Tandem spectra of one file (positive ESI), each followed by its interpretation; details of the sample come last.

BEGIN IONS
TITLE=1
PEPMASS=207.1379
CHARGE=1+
81.071 5 C6H9+
83.050 5 C5H7O+
85.029 5 C4H5O2+
91.055 6 C7H7+
93.070 6 C7H9+
95.050 4 C6H7O+
95.086 5 C7H11+
105.070 13 C8H9+
107.086 8 C8H11+
109.065 5 C7H9O+ loss of C6H10O
119.086 17 C9H11+ loss of C4H8O2
121.101 8
123.081 11 C8H11O+ loss of C5H8O
123.117 4 C9H15+ loss of C4H4O2
125.096 7 C8H13O+ loss of C5H6O
129.070 4 C10H9+ loss of C3H10O2
131.086 4
133.065 6 C9H9O+ loss of C4H10O
133.101 9
137.096 4 C9H13O+ loss of C4H6O
143.086 9 C11H11+ loss of C2H8O2
145.101 8
147.080 17 C10H11O+ loss of C3H8O
147.117 12 C11H15+ loss of C2H4O2
149.096 18 C10H13O+ loss of C3H6O
151.075 7 C9H11O2+ loss of C4H8
156.093 8 C12H12+•
161.096 14 C11H13O+ loss of C2H6O
161.132 10 C12H17+ loss of CH2O2
163.112 21 C11H15O+ loss of C2H4O
165.127 3 C11H17O+ loss of C2H2O
171.117 14 C13H15+ loss of 2 H2O
174.104 4 C12H14O+•
189.091 8
189.127 33 C13H17O+ loss of H2O
207.138 100 precursor
END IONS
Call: Ion formula C13H19O2+; adduct and structure open. RT = 5.5 min

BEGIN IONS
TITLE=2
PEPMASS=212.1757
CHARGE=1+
152.143 45 C10H18N+ loss of CH4N2O
153.091 5
170.154 100 C10H20NO+ loss of CH2N2
212.176 79 precursor
END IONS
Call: Likely formula C11H21N3O ([M+H]+, ion C11H22N3O+). RT = 5.5 min

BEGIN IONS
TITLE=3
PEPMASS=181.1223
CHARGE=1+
79.055 13 C6H7+
81.034 5 C5H5O+
81.071 9 C6H9+
83.050 31 C5H7O+ loss of C6H10O
83.086 4 C6H11+ loss of C5H6O2
91.055 8 C7H7+ loss of C4H10O2
93.070 25 C7H9+ loss of C4H8O2
95.050 15 C6H7O+ loss of C5H10O
95.086 12 C7H11+ loss of C4H6O2
97.065 20 C6H9O+ loss of C5H8O
99.045 5 C5H7O2+ loss of C6H10
105.070 10 C8H9+ loss of C3H8O2
107.049 6 C7H7O+ loss of C4H10O
107.086 29 C8H11+ loss of C3H6O2
109.065 18 C7H9O+ loss of C4H8O
111.081 5 C7H11O+ loss of C4H6O
117.070 7 C9H9+ loss of C2H8O2
119.086 8 C9H11+ loss of C2H6O2
121.065 15 C8H9O+ loss of C3H8O
121.101 64
123.081 46 C8H11O+ loss of C3H6O
125.060 72 C7H9O2+ loss of C4H8
135.081 22 C9H11O+ loss of C2H6O
135.117 17 C10H15+ loss of CH2O2
137.096 5 C9H13O+ loss of C2H4O
139.075 9 C8H11O2+ loss of C3H6
139.086 4
139.095 5
139.112 26 C9H15O+ loss of C2H2O
145.101 19
149.096 4 C10H13O+ loss of CH4O
163.076 10
163.112 100 C11H15O+ loss of H2O
164.071 8
166.074 6
181.121 70 precursor
END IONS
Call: Ion formula C11H17O2+; adduct and structure open. RT = 5.5 min

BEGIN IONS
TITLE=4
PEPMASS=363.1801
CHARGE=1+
81.071 11 C6H9+
83.086 11 C6H11+
93.070 12 C7H9+
95.086 11 C7H11+
105.070 12 C8H9+
107.086 14 C8H11+
119.086 11 C9H11+
145.101 10
149.060 18 C9H9O2+
149.096 12 C10H13O+
151.076 12 C9H11O2+
161.096 14 C11H13O+
163.075 13 C10H11O2+
173.096 23 C12H13O+
191.070 41 C11H11O3+
215.107 12 C14H15O2+
217.122 10 C14H17O2+
219.101 13 C13H15O3+
236.038 14
243.101 11 C15H15O3+
245.081 11 C14H13O4+
257.154 11 C17H21O2+
259.133 13 C16H19O3+
261.112 12 C15H17O4+
261.149 17 C16H21O3+
267.138 10 C18H19O2+ loss of C2H8O4
281.154 14 C19H21O2+ loss of CH6O4
285.148 23 C18H21O3+ loss of C2H6O3
287.128 19 C17H19O4+ loss of C3H8O2
289.107 18 C16H17O5+ loss of C4H10O
299.164 21 C19H23O3+ loss of CH2O2 + H2O
303.159 88 C18H23O4+ loss of C2H4O2
327.159 35 C20H23O4+ loss of 2 H2O
345.170 100 C20H25O5+ loss of H2O
346.123 20
363.180 92 precursor
END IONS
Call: Ion formula C20H27O6+; adduct and structure open. RT = 5.6 min

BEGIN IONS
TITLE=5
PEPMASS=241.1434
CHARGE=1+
79.055 13 C6H7+
81.070 16 C6H9+
93.070 20 C7H9+
95.086 27 C7H11+
97.065 10 C6H9O+
99.044 19 C5H7O2+
105.070 16 C8H9+
107.086 100 C8H11+
109.065 10 C7H9O+
109.102 14 C8H13+
119.086 40 C9H11+
121.101 46
123.081 43 C8H11O+
125.096 74 C8H13O+
135.117 23 C10H15+
137.096 32 C9H13O+
139.075 10 C8H11O2+
145.101 26
147.080 23 C10H11O+ loss of C3H10O3
149.071 17
149.096 20 C10H13O+ loss of C3H8O3
151.086 18
159.117 46 C12H15+ loss of CH6O4
163.087 31
163.112 72 C11H15O+ loss of C2H6O3
165.091 38 C10H13O2+ loss of C3H8O2
167.070 15 C9H11O3+ loss of C4H10O
177.127 48 C12H17O+ loss of CH2O2 + H2O
181.122 45 C11H17O2+ loss of C2H4O2
187.112 15 C13H15O+ loss of 3 H2O
195.138 17 C12H19O2+ loss of CH2O2
205.122 87 C13H17O2+ loss of 2 H2O
208.084 21
223.108 71
223.133 84 C13H19O3+ loss of H2O
241.143 47 precursor
END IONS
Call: Likely formula C13H20O4 ([M+H]+, ion C13H21O4+). RT = 5.6 min

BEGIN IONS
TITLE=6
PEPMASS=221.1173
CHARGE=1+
79.055 5 C6H7+
91.055 6 C7H7+
93.070 6 C7H9+
95.050 5 C6H7O+
95.086 5 C7H11+
105.070 10 C8H9+
107.050 5 C7H7O+
107.086 6 C8H11+
109.065 6 C7H9O+
109.102 4
119.086 12 C9H11+
121.065 13 C8H9O+
121.101 9
123.081 12 C8H11O+ loss of C5H6O2
131.086 6
133.101 14
135.081 15 C9H11O+ loss of C4H6O2
137.060 9 C8H9O2+ loss of C5H8O
137.096 11 C9H13O+ loss of C4H4O2
143.086 7 C11H11+ loss of C2H6O3
147.080 8 C10H11O+ loss of C3H6O2
147.117 8 C11H15+ loss of C2H2O3
157.101 7 C12H13+ loss of CH2O2 + H2O
161.060 6 C10H9O2+ loss of C3H8O
161.096 27 C11H13O+ loss of C2H4O2
161.108 5
161.132 5
163.075 59 C10H11O2+ loss of C3H6O
165.055 6 C9H9O3+ loss of C4H8
175.074 5
175.112 18 C12H15O+ loss of CH2O2
179.106 55 C11H15O2+ loss of C2H2O
193.122 5 C12H17O2+ loss of CO
203.070 7
203.106 17 C13H15O2+ loss of H2O
221.116 100 precursor
END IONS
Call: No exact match. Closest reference: Eremofortin B, CC(C)=C1CC2(C)C(=CC1=O)C1OC1C(O)C2C ([M+H]+ 249.1485), shifted by -28.0313 (-C2H4). Formula C13H16O3, [M+H]+. The formula is firmer than the structure. RT = 5.6 min

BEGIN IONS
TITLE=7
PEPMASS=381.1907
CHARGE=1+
83.086 11 C6H11+
107.086 9 C8H11+
111.081 6 C7H11O+
149.060 13 C9H9O2+
149.096 7 C10H13O+
151.075 9 C9H11O2+
153.091 5 C9H13O2+
161.096 6 C11H13O+
163.075 7 C10H11O2+
173.096 9 C12H13O+
191.070 46 C11H11O3+
191.106 5 C12H15O2+
193.086 6 C11H13O3+
217.122 6 C14H17O2+
219.066 7 C12H11O4+
219.101 13 C13H15O3+
233.117 11 C14H17O3+
243.138 5 C16H19O2+
245.117 7 C15H17O3+
257.154 9 C17H21O2+
259.133 13 C16H19O3+
261.112 11 C15H17O4+
261.149 20 C16H21O3+
267.138 6 C18H19O2+
275.164 6 C17H23O3+
277.144 8 C16H21O4+
285.148 15 C18H21O3+ loss of C2H8O4
287.128 26 C17H19O4+ loss of C3H10O3
299.164 7 C19H23O3+ loss of CH6O4
303.159 100 C18H23O4+ loss of C2H6O3
305.138 6 C17H21O5+ loss of C3H8O2
317.175 5 C19H25O4+ loss of CH2O2 + H2O
327.159 11 C20H23O4+ loss of 3 H2O
345.170 94 C20H25O5+ loss of 2 H2O
363.180 24 C20H27O6+ loss of H2O
381.193 7 precursor
END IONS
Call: Likely formula C20H28O7 ([M+H]+, ion C20H29O7+). RT = 5.6 min

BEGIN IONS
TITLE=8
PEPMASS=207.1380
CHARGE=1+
79.055 6 C6H7+
81.071 8 C6H9+
83.050 7 C5H7O+
85.029 7 C4H5O2+
91.055 8 C7H7+
93.070 9 C7H9+
95.050 6 C6H7O+
95.086 8 C7H11+
105.070 19 C8H9+
107.086 10 C8H11+
109.065 11 C7H9O+ loss of C6H10O
119.086 25 C9H11+ loss of C4H8O2
121.101 11
123.081 18 C8H11O+ loss of C5H8O
123.117 7 C9H15+ loss of C4H4O2
125.096 13 C8H13O+ loss of C5H6O
129.070 5 C10H9+ loss of C3H10O2
133.065 9 C9H9O+ loss of C4H10O
133.101 15
137.096 6 C9H13O+ loss of C4H6O
143.086 13 C11H11+ loss of C2H8O2
145.101 11
147.081 24 C10H11O+ loss of C3H8O
147.117 19 C11H15+ loss of C2H4O2
149.096 27 C10H13O+ loss of C3H6O
151.075 13 C9H11O2+ loss of C4H8
156.093 9 C12H12+•
161.096 23 C11H13O+ loss of C2H6O
161.133 12 C12H17+ loss of CH2O2
163.112 22 C11H15O+ loss of C2H4O
165.091 6 C10H13O2+ loss of C3H6
171.117 17 C13H15+ loss of 2 H2O
189.055 7
189.091 11
189.127 46 C13H17O+ loss of H2O
207.138 100 precursor
END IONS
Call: Likely formula C13H18O2 ([M+H]+, ion C13H19O2+). RT = 5.6 min.
Possible structures for C13H18O2 [M+H]+ (probability): 4-Oxo-b-ionone, CC(=O)C=CC1=C(C)C(=O)CCC1(C)C (0.07) | CC1=CCC2(O1)C(C)=CC(=O)CC2(C)C (0.06) | 3,5,5-trimethyl-4-[(E)-3-oxobut-1-enyl]cyclohex-3-en-1-one, CC(=O)C=CC1=C(C)CC(=O)CC1(C)C (0.05) | other (0.82)

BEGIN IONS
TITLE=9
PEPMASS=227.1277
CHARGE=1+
81.070 6 C6H9+
86.097 19
93.070 9 C7H9+
95.050 6 C6H7O+
95.086 9 C7H11+
99.045 60 C5H7O2+
101.024 12 C4H5O3+
105.070 8 C8H9+
107.086 29 C8H11+
109.065 8 C7H9O+
109.102 19 C8H13+
119.086 5 C9H11+
121.101 19
123.081 18 C8H11O+
125.096 5 C8H13O+
133.101 12
135.117 5 C10H15+ loss of C2H4O4
139.112 28 C9H15O+ loss of C3H4O3
143.118 11
145.023 9
145.101 9
147.117 5 C11H15+ loss of CH4O4
149.096 15 C10H13O+ loss of C2H6O3
151.075 7 C9H11O2+ loss of C3H8O2
151.112 6 C10H15O+ loss of C2H4O3
154.159 5
159.038 12
163.112 11 C11H15O+ loss of CH2O2 + H2O
167.107 23 C10H15O2+ loss of C2H4O2
169.086 20 C9H13O3+ loss of C3H6O
171.117 7
181.122 100 C11H17O2+ loss of CH2O2
189.127 6
191.107 10 C12H15O2+ loss of 2 H2O
209.117 14 C12H17O3+ loss of H2O
227.127 7 precursor
END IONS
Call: Level 4: C12H18O4 | [M+H]+. RT = 5.6 min

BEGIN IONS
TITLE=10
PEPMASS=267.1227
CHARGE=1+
81.071 5 C6H9+
93.070 5 C7H9+
95.050 5 C6H7O+
95.086 4 C7H11+
105.070 6 C8H9+
107.086 6 C8H11+
109.065 6 C7H9O+
119.086 8 C9H11+
121.101 6
123.081 5 C8H11O+
133.101 7
137.060 6 C8H9O2+
145.101 5
147.080 5 C10H11O+
147.117 6 C11H15+
149.096 6 C10H13O+
151.075 5 C9H11O2+
157.101 5 C12H13+
161.096 10 C11H13O+
165.055 14 C9H9O3+
175.112 7 C12H15O+ loss of C2H4O4
179.070 5 C10H11O3+ loss of C4H8O2
189.091 8 C12H13O2+ loss of C2H6O3
189.127 7 C13H17O+ loss of CH2O4
193.050 16 C10H9O4+ loss of C4H10O
203.107 10 C13H15O2+ loss of CH2O2 + H2O
203.143 5
207.101 6 C12H15O3+ loss of C2H4O2
207.138 7
217.122 5
221.117 20 C13H17O3+ loss of CH2O2
231.102 13 C14H15O3+ loss of 2 H2O
231.138 9
249.112 100 C14H17O4+ loss of H2O
249.148 14
267.122 46 precursor
END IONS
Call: Likely formula C14H18O5 ([M+H]+, ion C14H19O5+). RT = 5.6 min

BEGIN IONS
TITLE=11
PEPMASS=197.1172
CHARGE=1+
79.055 2
81.071 5 C6H9+
91.055 4 C7H7+
93.070 8 C7H9+
95.050 5 C6H7O+
95.086 14 C7H11+
97.065 3
99.045 3
105.070 7 C8H9+ loss of C3H8O3
107.086 16 C8H11+ loss of C3H6O3
109.065 5 C7H9O+ loss of C4H8O2
109.102 13 C8H13+ loss of C3H4O3
111.044 43 C6H7O2+ loss of C5H10O
111.081 6 C7H11O+ loss of C4H6O2
119.086 6 C9H11+ loss of C2H6O3
121.065 3
121.101 4
123.045 3
123.081 75 C8H11O+ loss of C3H6O2
123.117 4 C9H15+ loss of C2H2O3
133.101 18
135.117 19 C10H15+ loss of CH2O3
137.060 4 C8H9O2+ loss of C3H8O
137.096 28 C9H13O+ loss of C2H4O2
139.075 69 C8H11O2+ loss of C3H6O
141.091 11 C8H13O2+ loss of C3H4O
151.076 2
151.112 26 C10H15O+ loss of CH2O2
155.107 11 C9H15O2+ loss of C2H2O
161.096 13 C11H13O+ loss of 2 H2O
165.074 4
179.073 3
179.107 53 C11H15O2+ loss of H2O
197.117 100 precursor
END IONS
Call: Ion formula C11H17O3+; adduct and structure open. RT = 5.6 min

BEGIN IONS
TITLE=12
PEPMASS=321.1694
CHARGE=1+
79.055 17 C6H7+
81.071 20 C6H9+
83.050 16 C5H7O+
86.097 16
93.070 19 C7H9+
95.050 18 C6H7O+
95.086 17 C7H11+
105.070 22 C8H9+
107.086 21 C8H11+
109.065 23 C7H9O+
119.086 21 C9H11+
121.065 16 C8H9O+
131.086 18
133.101 19
145.101 24
149.060 16 C9H9O2+
151.075 15 C9H11O2+
157.101 19 C12H13+
159.081 16 C11H11O+
159.117 17 C12H15+
161.096 19 C11H13O+
171.117 19 C13H15+
173.096 20 C12H13O+
175.112 17 C12H15O+
177.091 16 C11H13O2+
215.107 17 C14H15O2+
215.143 16 C15H19O+
219.102 15 C13H15O3+
243.138 21 C16H19O2+ loss of C2H6O3
257.154 25 C17H21O2+ loss of CH2O2 + H2O
261.149 30 C16H21O3+ loss of C2H4O2
277.143 17 C16H21O4+ loss of C2H4O
285.149 34 C18H21O3+ loss of 2 H2O
303.124 24
303.160 59 C18H23O4+ loss of H2O
321.169 100 precursor
END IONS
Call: Ion C18H25O5+; neutral C18H24O5, RDBE 7; structure open. RT = 5.6 min

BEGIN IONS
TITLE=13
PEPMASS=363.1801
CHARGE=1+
79.055 10 C6H7+
81.071 12 C6H9+
86.097 10
91.055 12 C7H7+
93.071 13 C7H9+
95.050 12 C6H7O+
95.086 10 C7H11+
105.070 12 C8H9+
107.086 15 C8H11+
109.065 11 C7H9O+
119.086 13 C9H11+
121.065 10 C8H9O+
131.086 11
133.101 11
135.081 10 C9H11O+
145.101 12
147.080 11 C10H11O+
149.060 10 C9H9O2+
149.096 10 C10H13O+
151.075 10 C9H11O2+
157.101 10 C12H13+
161.096 11 C11H13O+
163.075 9 C10H11O2+
173.096 14 C12H13O+
191.070 20 C11H11O3+
215.107 10 C14H15O2+
267.138 9 C18H19O2+ loss of C2H8O4
281.154 13 C19H21O2+ loss of CH6O4
285.148 19 C18H21O3+ loss of C2H6O3
299.165 20 C19H23O3+ loss of CH2O2 + H2O
303.159 36 C18H23O4+ loss of C2H4O2
317.176 10 C19H25O4+ loss of CH2O2
327.160 24 C20H23O4+ loss of 2 H2O
345.133 13
345.171 53 C20H25O5+ loss of H2O
363.180 100 precursor
END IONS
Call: Precursor ion composition C20H27O6+; no structure assigned. RT = 5.7 min

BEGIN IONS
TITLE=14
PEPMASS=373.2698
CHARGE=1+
86.097 8 C5H12N+
100.113 100 C6H14N+
132.102 4 C6H14NO2+
146.118 10 C7H16NO2+
373.270 12 precursor
END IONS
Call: Likely formula C19H36N2O5 ([M+H]+, ion C19H37N2O5+). RT = 5.7 min

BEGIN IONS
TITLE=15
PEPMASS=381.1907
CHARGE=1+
83.086 12 C6H11+
93.070 9 C7H9+
105.070 9 C8H9+
107.086 12 C8H11+
109.065 8 C7H9O+
119.086 8 C9H11+
135.081 7 C9H11O+
145.101 7
149.060 12 C9H9O2+
149.096 11 C10H13O+
151.076 9 C9H11O2+
161.096 10 C11H13O+
163.075 8 C10H11O2+
173.096 11 C12H13O+
191.070 46 C11H11O3+
217.122 7 C14H17O2+
219.066 8 C12H11O4+
219.101 13 C13H15O3+
233.117 12 C14H17O3+
243.138 7 C16H19O2+
245.117 9 C15H17O3+
257.154 11 C17H21O2+
259.133 13 C16H19O3+
261.112 12 C15H17O4+
261.149 22 C16H21O3+
267.138 7 C18H19O2+
275.164 7 C17H23O3+
277.143 9 C16H21O4+
285.149 17 C18H21O3+ loss of C2H8O4
287.128 27 C17H19O4+ loss of C3H10O3
299.164 9 C19H23O3+ loss of CH6O4
303.159 100 C18H23O4+ loss of C2H6O3
327.159 11 C20H23O4+ loss of 3 H2O
345.170 93 C20H25O5+ loss of 2 H2O
363.182 29 C20H27O6+ loss of H2O
381.190 16 precursor
END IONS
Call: Likely formula C20H28O7 ([M+H]+, ion C20H29O7+). RT = 5.7 min

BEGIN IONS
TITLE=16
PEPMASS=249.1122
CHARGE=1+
81.071 13 C6H9+
91.055 14 C7H7+
93.070 12 C7H9+
95.050 19 C6H7O+
105.070 16 C8H9+
107.086 12 C8H11+
109.065 17 C7H9O+
119.086 20 C9H11+
121.101 11
123.081 10 C8H11O+
133.101 19
135.081 14 C9H11O+
137.060 17 C8H9O2+
143.086 12 C11H11+
145.101 14
147.044 16 C9H7O2+
147.081 16 C10H11O+
149.096 21 C10H13O+
157.101 14 C12H13+ loss of C2H4O4
161.096 30 C11H13O+ loss of C3H4O3
165.055 54 C9H9O3+ loss of C5H8O
175.075 12 C11H11O2+ loss of C3H6O2
175.112 14 C12H15O+ loss of C2H2O3
185.096 12 C13H13O+ loss of CH2O2 + H2O
185.133 12
189.091 24 C12H13O2+ loss of C2H4O2
189.127 17
193.050 32 C10H9O4+ loss of C4H8
203.106 25 C13H15O2+ loss of CH2O2
203.143 13
211.060 11
213.127 14
221.117 29 C13H17O3+ loss of CO
231.102 25 C14H15O3+ loss of H2O
231.139 37
249.112 100 precursor
END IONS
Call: Ion formula C14H17O4+; adduct and structure open. RT = 5.7 min

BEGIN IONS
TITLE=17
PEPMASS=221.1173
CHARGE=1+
79.055 8 C6H7+
81.071 14 C6H9+
83.050 5 C5H7O+
91.055 6 C7H7+
93.070 5 C7H9+
95.050 5 C6H7O+
105.070 9 C8H9+
107.050 9 C7H7O+
107.086 4 C8H11+
109.065 12 C7H9O+
119.086 10 C9H11+
121.065 6 C8H9O+
121.101 5
123.081 5 C8H11O+ loss of C5H6O2
125.060 9 C7H9O2+ loss of C6H8O
131.086 5
133.101 11
135.081 8 C9H11O+ loss of C4H6O2
137.060 100 C8H9O2+ loss of C5H8O
137.096 5
143.086 5 C11H11+ loss of C2H6O3
147.081 6 C10H11O+ loss of C3H6O2
147.117 8 C11H15+ loss of C2H2O3
157.101 9 C12H13+ loss of CH2O2 + H2O
161.060 4
161.096 19 C11H13O+ loss of C2H4O2
161.133 4
163.075 20 C10H11O2+ loss of C3H6O
165.055 5
175.112 21 C12H15O+ loss of CH2O2
179.106 26 C11H15O2+ loss of C2H2O
185.096 4 C13H13O+ loss of 2 H2O
193.122 6 C12H17O2+ loss of CO
203.070 5
203.107 19 C13H15O2+ loss of H2O
221.116 62 precursor
END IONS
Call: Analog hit: Dihydroartemisinin | CC1CCC2C(C)C(O)OC3OC4(C)CCC1C32OO4 | [M+H-2H2O]+ | delta -28.0313 | -C2H4. Ion formula C13H17O3+. The scaffold is a hypothesis. Co-elutes with scan 16, which gives this ion as a fragment: possibly formed in the source. RT = 5.7 min

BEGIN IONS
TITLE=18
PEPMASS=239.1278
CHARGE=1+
79.055 4 C6H7+
81.071 8 C6H9+
85.029 4
93.070 4 C7H9+
95.050 4
95.086 13 C7H11+
97.065 7 C6H9O+
105.070 4
107.086 5 C8H11+
109.065 9 C7H9O+
109.102 9 C8H13+
111.044 4 C6H7O2+
119.086 5 C9H11+
121.101 3
123.081 5 C8H11O+
125.060 11 C7H9O2+
133.101 5
137.060 100 C8H9O2+
137.096 20 C9H13O+
147.117 4 C11H15+ loss of C2H4O4
151.112 3
155.107 9 C9H15O2+ loss of C4H4O2
157.101 4 C12H13+ loss of CH6O4
161.096 6 C11H13O+ loss of C2H6O3
165.091 5 C10H13O2+ loss of C3H6O2
175.112 18 C12H15O+ loss of CH2O2 + H2O
179.107 9 C11H15O2+ loss of C2H4O2
181.086 5 C10H13O3+ loss of C3H6O
193.122 10 C12H17O2+ loss of CH2O2
203.107 16 C13H15O2+ loss of 2 H2O
221.117 23 C13H17O3+ loss of H2O
239.127 15 precursor
END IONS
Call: Ion formula C13H19O4+; adduct and structure open. RT = 5.7 min

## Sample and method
Source given for the study: environmental samples
Mass spectrometer: Q Exactive
Material: seawater dissolved organic matter
Method: DDA acquisition, positive mode
Title: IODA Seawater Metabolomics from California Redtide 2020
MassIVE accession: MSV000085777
